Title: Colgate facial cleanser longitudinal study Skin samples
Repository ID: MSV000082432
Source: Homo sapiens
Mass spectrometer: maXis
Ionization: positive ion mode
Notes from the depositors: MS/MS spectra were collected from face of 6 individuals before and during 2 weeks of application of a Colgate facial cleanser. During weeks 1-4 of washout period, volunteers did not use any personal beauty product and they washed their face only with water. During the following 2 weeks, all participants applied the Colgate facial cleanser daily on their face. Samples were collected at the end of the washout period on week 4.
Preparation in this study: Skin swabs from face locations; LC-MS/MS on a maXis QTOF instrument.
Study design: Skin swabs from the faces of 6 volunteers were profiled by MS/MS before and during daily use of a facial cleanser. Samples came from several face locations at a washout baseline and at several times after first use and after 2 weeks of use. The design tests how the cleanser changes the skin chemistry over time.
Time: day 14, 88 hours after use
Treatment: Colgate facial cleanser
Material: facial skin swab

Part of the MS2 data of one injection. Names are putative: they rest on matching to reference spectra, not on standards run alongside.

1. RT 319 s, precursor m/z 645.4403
[85.101,143] = C6H13+; [97.103,219]; [99.117,189] = C7H15+; [111.115,244] = C8H15+; [125.132,143] = C9H17+; [179.075,418] = C7H15O3S+; [193.090,409] = C8H17O3S+; [207.106,447] = C9H19O3S+; [221.121,550] = C10H21O3S+; [235.136,465] = C11H23O3S+; [236.137,105]; [249.151,382] = C12H25O3S+; [263.170,99]; [305.214,999] = C16H33O3S+; [306.217,246]; [307.214,170] = C16H35OS2+; [323.222,135] = C19H31O4+; [367.186,148]
ID: Ion formula C32H69O8S2+; adduct and structure open. Estimated probability 0.95.

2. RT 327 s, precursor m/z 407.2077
[327.250,999] = C17H36NaO4+ loss of SO3; [328.253,157]; [407.206,135] = C17H36NaO7S+ (precursor)
ID: Ion C17H36NaO7S+, likely [M+Na]+ of C17H36O7S; structure open. Likely class: Organic sulfuric acids and derivatives. Estimated probability 0.94.
Structure candidates for C17H36O7S [M+Na]+, most likely first: 2-[2-(2-undecoxyethoxy)ethoxy]ethyl hydrogen sulfate, CCCCCCCCCCCOCCOCCOCCOS(=O)(=O)O: 0.46; other: 0.54

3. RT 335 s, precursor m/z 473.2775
[133.086,79] = C6H13O3+; [177.113,58] = C8H17O4+; [239.149,191] = C10H23O6+; [243.229,33]; [393.322,999] = C21H45O6+ loss of SO3; [394.325,249]; [395.327,47]
ID: Ion C21H45O9S+, likely [M+H]+ of C21H44O9S; structure open. Likely class: Organic sulfuric acids and derivatives. Estimated probability 0.91.
Structure candidates for C21H44O9S [M+H]+, most likely first: CCCCCCCCCCCOCCOCCOCCOCCOCCOS(=O)(=O)O (in silico): 0.20; other: 0.80

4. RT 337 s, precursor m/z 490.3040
[89.060,63] = C4H9O2+; [133.087,108] = C6H13O3+; [155.178,36]; [177.111,83] = C8H17O4+; [195.125,58]; [199.206,32]; [239.149,166] = C10H23O6+; [240.154,36]; [243.236,66]; [349.294,37]; [393.321,999] = C21H45O6+ loss of H3NO3S; [394.326,251]; [395.322,63]; [410.347,813]; [411.348,177]; [415.304,38]
ID: Ion C21H48NO9S+, likely [M+NH4]+ of C21H44O9S; structure open. Estimated probability 0.94.
Structure candidates for C21H44O9S [M+NH4]+, most likely first: CCCCCCCCCCCOCCOCCOCCOCCOCCOS(=O)(=O)O (in silico): 0.17; other: 0.83

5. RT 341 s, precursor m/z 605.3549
[89.060,55] = C4H9O2+; [133.086,130] = C6H13O3+; [177.113,79] = C8H17O4+; [221.141,47]; [243.232,79] = C15H31O2+; [287.260,56] = C17H35O3+; [371.229,100] = C16H35O9+; [372.233,36]; [525.399,999] = C27H57O9+ loss of SO3; [526.401,337]; [527.404,48]; [547.344,41]; [605.352,366] = C27H57O12S+ (precursor)
ID: Ion C27H57O12S+, likely [M+H]+ of C27H56O12S; structure open. Likely class: Organic sulfuric acids and derivatives. Estimated probability 0.96.
Structure candidates for C27H56O12S [M+H]+, most likely first: CCCCCCCCCCCOCCOCCOCCOCCOCCOCCOCCOCCOS(=O)(=O)O (in silico): 0.22; other: 0.78

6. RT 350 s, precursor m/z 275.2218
[95.087,154]; [109.104,95]; [123.111,37]; [165.164,70] = C12H21+; [183.174,999] = C12H23O+ loss of C3H8O3; [184.178,134]; [201.186,58] = C12H25O2+ loss of C3H6O2; [257.211,837] = C15H29O3+ loss of H2O; [258.216,218]; [275.226,43]
ID: [M+H]+ of MG 12:0, C15H30O4. Estimated probability 0.92.

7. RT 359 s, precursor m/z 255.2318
[95.085,114] = C7H11+; [109.103,143]; [121.105,124]; [123.116,84] = C9H15+; [125.097,187] = C8H13O+; [129.092,182] = C7H13O2+; [135.117,148] = C10H15+; [139.114,110]; [153.124,89]; [163.148,174]; [167.141,105]; [181.159,251] = C12H21O+ loss of C4H10O; [185.154,102] = C11H21O2+ loss of C5H10; [199.169,131] = C12H23O2+ loss of C4H8; [219.212,533] = C16H27+ loss of 2 H2O; [237.223,999] = C16H29O+ loss of H2O; [238.224,266]; [255.231,469] = C16H31O2+ (precursor)
ID: Ion formula C16H31O2+; adduct and structure open. Estimated probability 1.00.
Structure candidates for C16H30O2 [M+H]+, most likely first: 5-hexadecanolide, CCCCCCCCCCCC1CCCC(=O)O1: 0.14; 5-Dodecyldihydro-2(3H)-furanone, CCCCCCCCCCCCC1CCC(=O)O1: 0.04; other: 0.82

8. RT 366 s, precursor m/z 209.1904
[95.086,62] = C7H11+; [97.066,120] = C6H9O+; [109.102,120] = C8H13+; [111.079,37]; [121.102,139] = C9H13+ loss of C5H12O; [125.098,47]; [125.131,35]; [135.122,39]; [151.157,38]; [153.957,15]; [191.179,314] = C14H23+ loss of H2O; [194.099,38]; [209.191,999] = C14H25O+ (precursor)
ID: Ion formula C14H25O+; adduct and structure open. Possibly formed in the source. Estimated probability 0.99.

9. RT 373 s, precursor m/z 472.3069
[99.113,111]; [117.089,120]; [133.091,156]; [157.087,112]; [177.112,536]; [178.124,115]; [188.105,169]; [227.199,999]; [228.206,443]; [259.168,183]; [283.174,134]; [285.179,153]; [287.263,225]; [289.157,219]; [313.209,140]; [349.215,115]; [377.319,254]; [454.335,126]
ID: Unassigned.

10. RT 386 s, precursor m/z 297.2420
[91.057,64]; [95.084,123] = C7H11+; [109.102,132] = C8H13+; [121.102,62] = C9H13+; [149.135,69]; [155.115,67]; [161.094,51]; [173.133,63]; [181.155,85]; [183.138,999] = C11H19O2+; [184.137,60]; [203.188,51]; [251.235,248] = C17H31O+ loss of CH2O2; [261.221,48] = C18H29O+ loss of 2 H2O; [279.232,574] = C18H31O2+ loss of H2O; [280.233,246]; [295.223,56]; [297.240,814] = C18H33O3+ (precursor)
ID: Ion formula C18H33O3+; adduct and structure open. Estimated probability 0.99.

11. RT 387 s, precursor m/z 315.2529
[93.072,49]; [107.087,39]; [109.103,92]; [111.119,41]; [121.103,165]; [123.117,69] = C9H15+; [135.116,104] = C10H15+; [149.132,81] = C11H17+; [205.196,521] = C15H25+; [206.196,90]; [223.207,999] = C15H27O+ loss of C3H8O3; [224.209,129]; [229.177,42]; [241.216,242] = C15H29O2+ loss of C3H6O2; [242.220,62]; [297.243,385] = C18H33O3+ loss of H2O; [298.244,84]; [315.252,316] = C18H35O4+ (precursor)
ID: Ion C18H35O4+, likely [M+H]+ of C18H34O4; structure open. Likely class: Glycerolipids. Estimated probability 0.95.

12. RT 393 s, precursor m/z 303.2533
[95.086,89] = C7H11+; [109.102,76] = C8H13+; [111.117,30] = C8H15+; [123.118,30]; [193.196,35] = C14H25+; [211.206,844] = C14H27O+ loss of C3H8O3; [212.210,141]; [229.217,67] = C14H29O2+ loss of C3H6O2; [247.227,31] = C14H31O3+ loss of C3H4O; [285.243,999] = C17H33O3+ loss of H2O; [286.246,199]; [303.256,41]
ID: Lipid MG 14:0 (C17H34O4, [M+H]+), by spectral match. Belongs to monoacylglycerol.

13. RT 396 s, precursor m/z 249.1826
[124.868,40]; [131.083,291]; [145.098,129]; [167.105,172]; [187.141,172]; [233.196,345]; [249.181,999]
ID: Unknown.

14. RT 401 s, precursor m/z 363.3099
[89.060,125]; [133.086,150]; [151.096,52] = C6H15O4+; [177.112,126]; [195.123,555] = C8H19O5+; [196.128,58]; [213.221,42] = C14H29O+; [257.250,59]; [301.270,35]; [347.319,24]; [363.311,999] = C20H43O5+ (precursor)
ID: Level 2: 3,6,9,12-Tetraoxatetracosan-1-ol | C20H42O5 | [M+H]+ | CCCCCCCCCCCCOCCOCCOCCOCCO Chain, branch and double-bond positions are not determined.

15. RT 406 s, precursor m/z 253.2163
[95.086,126] = C7H11+; [97.101,130] = C7H13+; [111.116,195] = C8H15+; [113.092,87]; [121.103,92]; [125.133,156] = C9H17+; [135.118,80] = C10H15+; [137.100,108]; [139.114,97]; [151.114,122]; [165.130,86]; [171.141,89]; [183.138,103] = C11H19O2+ loss of C5H10; [193.193,155]; [217.193,414] = C16H25+ loss of 2 H2O; [235.205,999] = C16H27O+ loss of H2O; [236.217,87]; [253.215,163] = C16H29O2+ (precursor)
ID: Ion formula C16H29O2+; adduct and structure open. Estimated probability 0.99.

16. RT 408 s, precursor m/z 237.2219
[80.956,10]; [81.071,14]; [93.071,22] = C7H9+; [97.065,11] = C6H9O+; [97.101,12] = C7H13+; [107.086,19] = C8H11+; [109.101,30] = C8H13+; [111.083,21]; [111.117,10] = C8H15+; [121.099,27]; [123.117,58] = C9H15+; [135.116,42] = C10H15+; [137.132,15] = C10H17+; [163.152,10]; [169.158,9] = C11H21O+ loss of C5H8; [219.211,207] = C16H27+ loss of H2O; [220.210,17]; [237.222,999] = C16H29O+ (precursor)
ID: Ion formula C16H29O+; adduct and structure open. Estimated probability 1.00.

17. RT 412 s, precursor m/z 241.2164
[85.102,129] = C6H13+; [109.102,127] = C8H13+; [115.075,137] = C6H11O2+; [123.118,88] = C9H15+; [125.096,212] = C8H13O+; [127.150,101]; [129.094,133]; [135.117,114]; [139.113,127] = C9H15O+; [153.128,138] = C10H17O+ loss of C5H12O; [157.121,88] = C9H17O2+ loss of C6H12; [163.151,119]; [167.143,150] = C11H19O+ loss of C4H10O; [171.141,100]; [205.195,783] = C15H25+ loss of 2 H2O; [206.196,143]; [223.205,999] = C15H27O+ loss of H2O; [241.217,779] = C15H29O2+ (precursor)
ID: Ion formula C15H29O2+; adduct and structure open. Estimated probability 1.00.

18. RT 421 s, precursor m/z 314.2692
[90.056,719] = C3H8NO2+; [91.060,81]; [95.086,82] = C7H11+; [109.102,99] = C8H13+; [123.118,64] = C9H15+; [132.103,995] = C6H14NO2+; [133.106,129]; [149.062,70]; [177.161,40]; [213.165,41]; [254.213,460]; [255.217,96]; [272.223,680] = C15H30NO3+ loss of C3H6; [273.224,69]; [296.265,49]; [297.278,77]; [312.364,44]; [314.269,999] = C18H36NO3+ (precursor)
ID: Ion C18H36NO3+, likely [M+H]+ of C18H35NO3; structure open. Likely class: Carboxylic acids and derivatives. Estimated probability 0.97.
Structure candidates for C18H35NO3 [M+H]+, most likely first: propan-2-yl 2-[dodecanoyl(methyl)amino]acetate, CCCCCCCCCCCC(=O)N(C)CC(=O)OC(C)C: 0.16; other: 0.84

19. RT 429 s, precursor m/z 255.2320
[85.103,103]; [95.086,109] = C7H11+; [97.103,97]; [111.081,138] = C7H11O+; [129.090,90] = C7H13O2+; [139.112,155] = C9H15O+; [143.107,184] = C8H15O2+; [153.128,113] = C10H17O+; [157.122,115] = C9H17O2+ loss of C7H14; [163.148,113]; [167.143,162] = C11H19O+ loss of C5H12O; [171.139,120] = C10H19O2+ loss of C6H12; [181.161,170]; [188.001,100]; [219.212,615] = C16H27+ loss of 2 H2O; [237.220,999] = C16H29O+ loss of H2O; [238.225,131]; [255.231,628] = C16H31O2+ (precursor)
ID: Ion formula C16H31O2+; adduct and structure open. Estimated probability 1.00.
Structure candidates for C16H30O2 [M+H]+, most likely first: 5-hexadecanolide, CCCCCCCCCCCC1CCCC(=O)O1: 0.15; 5-Dodecyldihydro-2(3H)-furanone, CCCCCCCCCCCCC1CCC(=O)O1: 0.04; other: 0.81

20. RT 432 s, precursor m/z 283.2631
[93.070,93] = C7H9+; [97.067,62]; [97.101,62] = C7H13+; [107.086,75] = C8H11+; [111.083,42]; [111.117,39] = C8H15+; [125.134,39]; [135.116,40] = C10H15+; [137.130,49]; [143.108,42]; [149.134,85]; [163.149,97]; [219.212,417] = C16H27+ loss of C2H8O2; [237.222,599] = C16H29O+ loss of C2H6O; [238.227,59]; [243.232,191] = C15H31O2+ loss of C3H4; [261.242,70]; [283.264,999] = C18H35O2+ (precursor)
ID: Ion formula C18H35O2+; adduct and structure open. Likely class: Fatty Acyls. Possibly formed in the source. Estimated probability 1.00.

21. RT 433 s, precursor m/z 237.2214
[83.087,31] = C6H11+; [95.086,51] = C7H11+; [97.099,20]; [111.077,26]; [111.116,16] = C8H15+; [112.088,17]; [121.098,21]; [123.116,40] = C9H15+; [125.101,22]; [135.119,22]; [137.133,57] = C10H17+; [139.145,21]; [149.133,35] = C11H17+ loss of C5H12O; [163.145,19]; [178.166,18]; [219.212,237] = C16H27+ loss of H2O; [220.217,54]; [237.221,999] = C16H29O+ (precursor)
ID: Ion formula C16H29O+; adduct and structure open. Estimated probability 1.00.

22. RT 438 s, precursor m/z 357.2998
[83.087,99] = C6H11+; [109.103,192]; [121.101,87] = C9H13+; [123.118,74] = C9H15+; [132.103,75]; [135.116,103] = C10H15+; [139.148,84]; [151.148,142] = C11H19+; [165.165,143]; [177.162,90] = C13H21+; [247.241,394] = C18H31+; [265.253,999] = C18H33O+ loss of C3H8O3; [266.255,349]; [283.260,193]; [339.291,772] = C21H39O3+ loss of H2O; [340.297,274]; [355.261,186]; [357.301,380] = C21H41O4+ (precursor)
ID: Level 3: C21H40O4 | [M+H]+ | MG 18:1 or isomer. Class: monoacylglycerol.

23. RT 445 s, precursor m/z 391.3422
[89.061,199]; [107.068,27]; [133.086,363]; [141.164,23]; [149.022,27]; [151.096,32] = C6H15O4+; [177.112,228]; [195.123,755] = C8H19O5+; [196.123,41]; [285.276,68] = C18H37O2+; [391.341,999] = C22H47O5+ (precursor)
ID: Ion C22H47O5+, likely [M+H]+ of C22H46O5; structure open. Likely class: Organooxygen compounds. Estimated probability 0.99.
Structure candidates for C22H46O5 [M+H]+, most likely first: 2-[2-[2-(2-tetradecoxyethoxy)ethoxy]ethoxy]ethanol, CCCCCCCCCCCCCCOCCOCCOCCOCCO: 0.48; other: 0.52

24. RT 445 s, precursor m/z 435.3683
[89.060,136]; [97.102,35] = C7H13+; [111.117,29] = C8H15+; [133.087,212]; [134.090,31]; [151.095,46] = C6H15O4+; [177.114,107]; [189.128,23] = C13H17O+; [195.123,117] = C8H19O5+; [197.227,50] = C14H29+; [221.138,29]; [239.150,417] = C10H23O6+; [240.154,78]; [241.252,29] = C16H33O+; [285.281,62]; [286.283,30]; [347.324,28]; [435.367,999] = C24H51O6+ (precursor)
ID: Ion C24H51O6+, likely [M+H]+ of C24H50O6; structure open. Likely class: Organooxygen compounds. Estimated probability 0.91.
Structure candidates for C24H50O6 [M+H]+, most likely first: CCCCCCCCCCCCCCOCCOCCOCCOCCOCCO: 0.51; other: 0.49

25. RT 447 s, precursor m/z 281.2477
[95.084,278] = C7H11+; [97.100,259] = C7H13+; [98.107,209]; [105.070,164] = C8H9+; [109.099,164]; [111.117,548] = C8H15+; [121.105,262]; [125.136,240]; [133.101,358] = C10H13+; [143.107,144] = C8H15O2+; [163.146,162]; [167.139,157]; [191.180,167] = C14H23+ loss of C4H10O2; [245.227,769] = C18H29+ loss of 2 H2O; [247.237,232]; [263.237,999] = C18H31O+ loss of H2O; [264.245,230]; [281.246,452] = C18H33O2+ (precursor)
ID: Ion formula C18H33O2+; adduct and structure open. Estimated probability 1.00.

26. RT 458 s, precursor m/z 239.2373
[81.073,151]; [82.074,119]; [83.085,239] = C6H11+; [85.101,530] = C6H13+; [95.085,999] = C7H11+; [97.100,380] = C7H13+; [99.119,119]; [109.102,927]; [113.135,199]; [123.117,600] = C9H15+; [127.150,113]; [139.157,123]; [141.165,255] = C10H21+ loss of C6H10O; [179.189,117]; [203.883,113]; [221.226,316] = C16H29+ loss of H2O; [222.230,132]; [239.236,609] = C16H31O+ (precursor)
ID: Ion formula C16H31O+; adduct and structure open. Estimated probability 1.00.

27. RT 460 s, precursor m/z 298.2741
[95.087,48] = C7H11+; [97.101,30]; [123.119,33]; [221.227,31]; [239.237,344] = C16H31O+ loss of C2H5NO; [240.240,47]; [257.248,999] = C16H33O2+ loss of C2H3N; [258.252,134]; [275.259,175]
ID: Ion formula C18H36NO2+; adduct and structure open. Estimated probability 0.95.

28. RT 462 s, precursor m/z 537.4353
[89.060,107]; [111.121,44]; [117.090,65] = C6H13O2+; [133.087,351]; [177.112,313]; [211.243,57] = C15H31+; [221.140,141]; [239.146,56]; [283.263,124] = C18H35O2+; [299.292,106] = C19H39O2+; [300.300,60]; [327.201,446] = C14H31O8+; [328.205,56]; [343.321,99] = C21H43O3+; [344.318,50]; [449.384,67] = C25H53O6+ loss of C4H8O2; [535.349,91]; [537.437,999] = C29H61O8+ (precursor)
ID: Ion C29H61O8+, likely [M+H]+ of C29H60O8; structure open. Likely class: Organooxygen compounds. Estimated probability 0.96.
Structure candidates for C29H60O8 [M+H]+, most likely first: CCCCCCCCCCCCCCCOCCOCCOCCOCCOCCOCCOCCO: 0.29; other: 0.71

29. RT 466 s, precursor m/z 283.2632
[109.102,97] = C8H13+; [121.100,117] = C9H13+; [135.117,118] = C10H15+; [139.113,137] = C9H15O+; [149.132,176] = C11H17+; [153.126,122] = C10H17O+; [163.150,193]; [171.138,209] = C10H19O2+; [177.164,141]; [181.160,113]; [191.181,135]; [195.176,199]; [209.191,103]; [247.242,640] = C18H31+ loss of 2 H2O; [248.246,107]; [265.253,999] = C18H33O+ loss of H2O; [266.256,224]; [283.264,413] = C18H35O2+ (precursor)
ID: Ion formula C18H35O2+; adduct and structure open. Estimated probability 1.00.
